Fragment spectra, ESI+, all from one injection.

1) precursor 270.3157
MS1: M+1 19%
over 60%	270.316 [C18H40N+ (precursor)]
5 to 25%	186.222 [C12H28N+ (C6H12 lost)] 57.071 [C4H9+] 102.128 [C6H16N+]
up to 5%	85.102 [C6H13+] 184.206 [C12H26N+ (C6H14 lost)] 53.003 55.055 69.070 219.904
Annotation?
Ion formula C18H40N+; adduct and structure open. Likely class: Organonitrogen compounds. Estimated probability 1.00. tR 8.6 min. CE 60.

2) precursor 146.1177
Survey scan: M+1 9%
over 60%	73.029 [C3H5O2+ (C4H11N lost)]
25 to 60%	64.928 123.965 146.118 [C7H16NO2+ (precursor)] 100.113 [C6H14N+ (CH2O2 lost)]
5 to 25%	74.097 [C4H12N+ (C3H4O2 lost)] 72.082 [C4H10N+ (C3H6O2 lost)] 62.930
up to 5%	91.055 58.066
Which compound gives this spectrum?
Ion formula C7H16NO2+; adduct and structure open. Estimated probability 1.00. tR 8.6 min. CE 60.

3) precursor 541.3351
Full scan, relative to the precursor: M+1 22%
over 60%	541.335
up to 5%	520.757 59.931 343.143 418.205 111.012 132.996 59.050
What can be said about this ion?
Unknown. tR 8.7 min. CE 60.

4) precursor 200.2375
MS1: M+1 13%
over 60%	200.237 [C13H30N+ (precursor)]
5 to 25%	116.144 [C7H18N+ (C6H12 lost)] 57.071 [C4H9+]
up to 5%	76.934 55.935 58.914
Annotation?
Ion formula C13H30N+; adduct and structure open. Estimated probability 0.99. tR 8.7 min. CE 60.

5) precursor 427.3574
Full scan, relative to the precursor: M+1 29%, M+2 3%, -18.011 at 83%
over 60%	95.086 [C7H11+] 81.071 [C6H9+] 105.070 [C8H9+] 119.086 [C9H11+]
25 to 60%	67.055 [C5H7+] 93.070 [C7H9+] 107.086 [C8H11+] 109.102 [C8H13+] 91.055 [C7H7+] 79.055 [C6H7+]
Which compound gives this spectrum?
Ion formula C29H47O2+; adduct and structure open. Likely class: Prenol lipids. Estimated probability 0.99. tR 8.8 min. CE 60.

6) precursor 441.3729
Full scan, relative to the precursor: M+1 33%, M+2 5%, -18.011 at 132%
over 60%	95.086 [C7H11+] 98.985 132.996
25 to 60%	105.070 [C8H9+] 67.055 [C5H7+] 118.980 81.071 [C6H9+] 91.055 [C7H7+] 107.086 [C8H11+] 142.980
What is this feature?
Ion formula C30H49O2+; adduct and structure open. Estimated probability 0.96. tR 8.8 min. CE 60.

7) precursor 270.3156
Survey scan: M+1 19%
over 60%	270.316 [C18H40N+ (precursor)]
5 to 25%	186.222 [C12H28N+ (C6H12 lost)] 57.071 [C4H9+] 102.128 [C6H16N+]
up to 5%	85.102 [C6H13+] 184.207 [C12H26N+ (C6H14 lost)] 55.055 [C4H7+] 100.113 53.003
What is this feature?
Ion formula C18H40N+; adduct and structure open. Likely class: Organonitrogen compounds. Estimated probability 1.00. tR 8.8 min. CE 60.

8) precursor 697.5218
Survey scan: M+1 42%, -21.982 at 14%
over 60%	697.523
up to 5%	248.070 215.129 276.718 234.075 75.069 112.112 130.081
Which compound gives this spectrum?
No annotation. tR 8.8 min. CE 60.

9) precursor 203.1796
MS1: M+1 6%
over 60%	105.070 [C8H9+ (C7H14 lost)] 91.055 [C7H7+] 119.086 [C9H11+ (C6H12 lost)] 95.086 [C7H11+]
25 to 60%	203.180 [C15H23+ (precursor)] 133.101 [C10H13+ (C5H10 lost)] 67.055 [C5H7+] 81.071 [C6H9+] 147.117 [C11H15+ (C4H8 lost)] 79.055 [C6H7+]
Which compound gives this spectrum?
Ion formula C15H23+; adduct and structure open. Estimated probability 1.00. tR 8.8 min. CE 60.

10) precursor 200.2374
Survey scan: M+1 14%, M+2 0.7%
over 60%	200.237 [C13H30N+ (precursor)]
5 to 25%	116.144 [C7H18N+ (C6H12 lost)] 57.071 [C4H9+]
up to 5%	85.102 [C6H13+] 76.934 162.917
Best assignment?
Ion formula C13H30N+; adduct and structure open. Likely class: Organonitrogen compounds. Estimated probability 1.00. tR 8.9 min. CE 60.

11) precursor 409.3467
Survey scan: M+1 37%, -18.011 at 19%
over 60%	81.071 [C6H9+] 95.086 [C7H11+] 105.070 [C8H9+] 119.086 [C9H11+] 67.055 [C5H7+]
25 to 60%	91.055 [C7H7+] 121.102 [C9H13+] 55.055 [C4H7+] 109.102 [C8H13+] 133.101 [C10H13+]
What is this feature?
Ion formula C29H45O+; adduct and structure open. Estimated probability 0.99. tR 8.9 min. CE 60.

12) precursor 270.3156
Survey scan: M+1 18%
over 60%	270.316 [C18H40N+ (precursor)]
5 to 25%	186.222 [C12H28N+ (C6H12 lost)] 57.071 [C4H9+] 102.128 [C6H16N+]
up to 5%	85.102 [C6H13+] 184.206 55.055 [C4H7+] 100.113 187.225
What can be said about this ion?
Ion formula C18H40N+; adduct and structure open. Estimated probability 1.00. tR 9.0 min. CE 60.

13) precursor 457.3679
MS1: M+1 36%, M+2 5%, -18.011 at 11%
over 60%	105.070 [C8H9+] 119.086 [C9H11+] 81.071 [C6H9+] 107.086 [C8H11+] 95.086 [C7H11+] 91.055 [C7H7+] 93.070 [C7H9+] 67.055 [C5H7+] 133.101 [C10H13+]
25 to 60%	121.102 [C9H13+]
Identity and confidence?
Likely formula C30H48O3 ([M+H]+, ion C30H49O3+). Likely class: Prenol lipids. Estimated probability 0.95. tR 9.0 min. CE 60.

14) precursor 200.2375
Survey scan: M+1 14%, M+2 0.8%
over 60%	200.237 [C13H30N+ (precursor)]
5 to 25%	116.144 [C7H18N+ (C6H12 lost)] 57.071 [C4H9+]
up to 5%	85.102 [C6H13+] 76.934 55.055
Annotation?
Ion formula C13H30N+; adduct and structure open. Likely class: Organonitrogen compounds. Estimated probability 1.00. tR 9.1 min. CE 60.

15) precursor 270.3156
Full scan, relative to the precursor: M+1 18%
over 60%	270.316 [C18H40N+ (precursor)]
5 to 25%	186.222 [C12H28N+ (C6H12 lost)] 57.071 [C4H9+] 102.128 [C6H16N+]
up to 5%	85.102 [C6H13+] 55.055 [C4H7+] 119.086 91.055 256.173 189.165
What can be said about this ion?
Ion formula C18H40N+; adduct and structure open. Likely class: Organonitrogen compounds. Estimated probability 1.00. tR 9.1 min. CE 60.

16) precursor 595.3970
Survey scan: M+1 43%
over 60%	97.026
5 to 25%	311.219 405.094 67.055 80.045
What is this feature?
Unknown. tR 9.2 min. CE 60.

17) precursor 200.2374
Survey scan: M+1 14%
over 60%	200.237 [C13H30N+ (precursor)]
5 to 25%	116.144 [C7H18N+ (C6H12 lost)] 57.071 [C4H9+]
up to 5%	85.102 [C6H13+] 76.934 114.128 [C7H16N+ (C6H14 lost)] 117.146
What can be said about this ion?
Ion formula C13H30N+; adduct and structure open. Estimated probability 1.00. tR 9.3 min. CE 60.

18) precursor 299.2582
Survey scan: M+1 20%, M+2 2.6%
over 60%	57.071 [C4H9+]
25 to 60%	57.034 [C3H5O+] 71.086 [C5H11+] 67.055 [C5H7+] 55.055 [C4H7+] 95.086 [C7H11+] 81.071 [C6H9+]
5 to 25%	299.258 [C18H35O3+ (precursor)] 69.071 [C5H9+] 85.102 [C6H13+]
What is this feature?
Ion formula C18H35O3+; adduct and structure open. Estimated probability 1.00. tR 9.3 min. CE 60.

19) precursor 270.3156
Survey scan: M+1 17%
over 60%	270.316 [C18H40N+ (precursor)]
5 to 25%	186.222 [C12H28N+ (C6H12 lost)] 57.071 [C4H9+] 102.128 [C6H16N+]
up to 5%	85.102 [C6H13+] 184.206 [C12H26N+ (C6H14 lost)] 165.978 69.071 55.055 182.171
Best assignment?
Ion formula C18H40N+; adduct and structure open. Likely class: Organonitrogen compounds. Estimated probability 1.00. tR 9.3 min. CE 60.

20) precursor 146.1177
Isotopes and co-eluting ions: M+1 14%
over 60%	73.029 [C3H5O2+ (C4H11N lost)]
25 to 60%	64.928 146.118 [C7H16NO2+ (precursor)] 123.965 100.113 [C6H14N+ (CH2O2 lost)]
5 to 25%	74.097 [C4H12N+ (C3H4O2 lost)] 72.082 [C4H10N+ (C3H6O2 lost)] 62.930
up to 5%	58.066 [C3H8N+ (C4H8O2 lost)] 91.055
Annotation?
Ion formula C7H16NO2+; adduct and structure open. Estimated probability 1.00. tR 9.3 min. CE 60.

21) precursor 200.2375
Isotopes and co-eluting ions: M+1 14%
over 60%	200.237 [C13H30N+ (precursor)]
5 to 25%	116.144 [C7H18N+ (C6H12 lost)] 57.071 [C4H9+]
up to 5%	85.102 [C6H13+] 114.129 [C7H16N+ (C6H14 lost)] 140.031
What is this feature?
Ion formula C13H30N+; adduct and structure open. Likely class: Organonitrogen compounds. Estimated probability 0.99. tR 9.4 min. CE 60.

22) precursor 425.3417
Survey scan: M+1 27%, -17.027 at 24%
over 60%	105.070 [C8H9+] 95.086 [C7H11+] 119.086 [C9H11+] 81.071 [C6H9+] 91.055 [C7H7+] 67.055 [C5H7+] 93.071 [C7H9+]
25 to 60%	133.101 [C10H13+] 107.086 [C8H11+] 79.055 [C6H7+]
Which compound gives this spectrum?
Ion formula C29H45O2+; adduct and structure open. Estimated probability 0.99. tR 9.5 min. CE 60.

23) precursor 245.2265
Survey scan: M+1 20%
over 60%	91.055 [C7H7+] 79.055 [C6H7+] 67.055 [C5H7+] 81.071 [C6H9+]
25 to 60%	245.226 [C18H29+ (precursor)] 93.070 [C7H9+] 95.086 [C7H11+] 105.070 [C8H9+] 55.055 [C4H7+] 133.102 [C10H13+]
Identity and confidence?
Ion formula C18H29+; adduct and structure open. Possibly formed in the source. Estimated probability 1.00. tR 9.5 min. CE 60.

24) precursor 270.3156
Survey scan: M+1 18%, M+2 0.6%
over 60%	270.316 [C18H40N+ (precursor)]
5 to 25%	186.222 [C12H28N+ (C6H12 lost)] 57.071 [C4H9+] 102.128 [C6H16N+]
up to 5%	85.102 [C6H13+] 55.055 [C4H7+] 184.206 [C12H26N+ (C6H14 lost)] 53.003 173.966 54.015
Best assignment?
Ion formula C18H40N+; adduct and structure open. Likely class: Organonitrogen compounds. Estimated probability 1.00. tR 9.5 min. CE 60.

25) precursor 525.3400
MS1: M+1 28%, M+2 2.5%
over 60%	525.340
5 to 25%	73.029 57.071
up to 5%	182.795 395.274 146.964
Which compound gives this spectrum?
Unknown. tR 9.6 min. CE 60.

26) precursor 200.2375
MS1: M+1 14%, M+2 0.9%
over 60%	200.237 [C13H30N+ (precursor)]
25 to 60%	116.144 [C7H18N+ (C6H12 lost)]
5 to 25%	57.071 [C4H9+]
up to 5%	85.102 [C6H13+] 114.128 [C7H16N+ (C6H14 lost)] 167.126 197.907 169.881
What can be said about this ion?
Ion formula C13H30N+; adduct and structure open. Likely class: Organonitrogen compounds. Estimated probability 1.00. tR 9.6 min. CE 60.

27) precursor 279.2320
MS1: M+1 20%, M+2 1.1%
over 60%	67.055 [C5H7+] 81.071 [C6H9+]
25 to 60%	95.086 [C7H11+]
5 to 25%	79.055 [C6H7+] 55.055 [C4H7+] 149.023 109.102 [C8H13+] 65.039 [C5H5+] 93.070 [C7H9+] 123.117 [C9H15+]
What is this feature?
Ion formula C18H31O2+; adduct and structure open. Likely class: Fatty Acyls. Estimated probability 1.00. tR 9.6 min. CE 60.

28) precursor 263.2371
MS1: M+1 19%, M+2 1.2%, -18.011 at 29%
over 60%	67.055 [C5H7+] 81.071 [C6H9+]
25 to 60%	95.086 [C7H11+] 79.055 [C6H7+] 55.055 [C4H7+] 91.055 [C7H7+]
5 to 25%	93.071 [C7H9+] 109.102 [C8H13+] 69.071 [C5H9+] 263.237 [C18H31O+ (precursor)]
What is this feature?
Ion formula C18H31O+; adduct and structure open. Likely class: Fatty Acyls. Possibly formed in the source. Estimated probability 1.00. tR 9.7 min. CE 60.

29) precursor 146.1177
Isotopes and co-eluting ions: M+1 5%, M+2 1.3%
over 60%	73.029 [C3H5O2+ (C4H11N lost)]
25 to 60%	64.928 123.965 146.118 [C7H16NO2+ (precursor)]
5 to 25%	100.113 [C6H14N+ (CH2O2 lost)] 74.097 [C4H12N+ (C3H4O2 lost)] 72.082 [C4H10N+ (C3H6O2 lost)] 62.930
up to 5%	91.055 58.066
Best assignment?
Ion formula C7H16NO2+; adduct and structure open. Estimated probability 1.00. tR 9.7 min. CE 60.

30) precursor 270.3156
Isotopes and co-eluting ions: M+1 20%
over 60%	270.316 [C18H40N+ (precursor)]
5 to 25%	186.222 [C12H28N+ (C6H12 lost)] 57.071 [C4H9+] 102.128 [C6H16N+]
up to 5%	85.102 [C6H13+] 184.206 [C12H26N+ (C6H14 lost)] 55.055 [C4H7+] 53.003 100.112
What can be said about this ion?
Ion formula C18H40N+; adduct and structure open. Likely class: Organonitrogen compounds. Estimated probability 1.00. tR 9.7 min. CE 60.

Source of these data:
MS platform: Thermo Q Exactive Orbitrap
Preparation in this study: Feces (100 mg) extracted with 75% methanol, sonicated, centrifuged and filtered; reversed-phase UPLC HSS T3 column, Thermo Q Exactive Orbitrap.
Run details: run type: pooled QC; material: Feces; chromatography: Reversed phase; ACQUITY UPLC HSS T3 (100 x 2.1mm, 1.8um); duration: 2 weeks
Data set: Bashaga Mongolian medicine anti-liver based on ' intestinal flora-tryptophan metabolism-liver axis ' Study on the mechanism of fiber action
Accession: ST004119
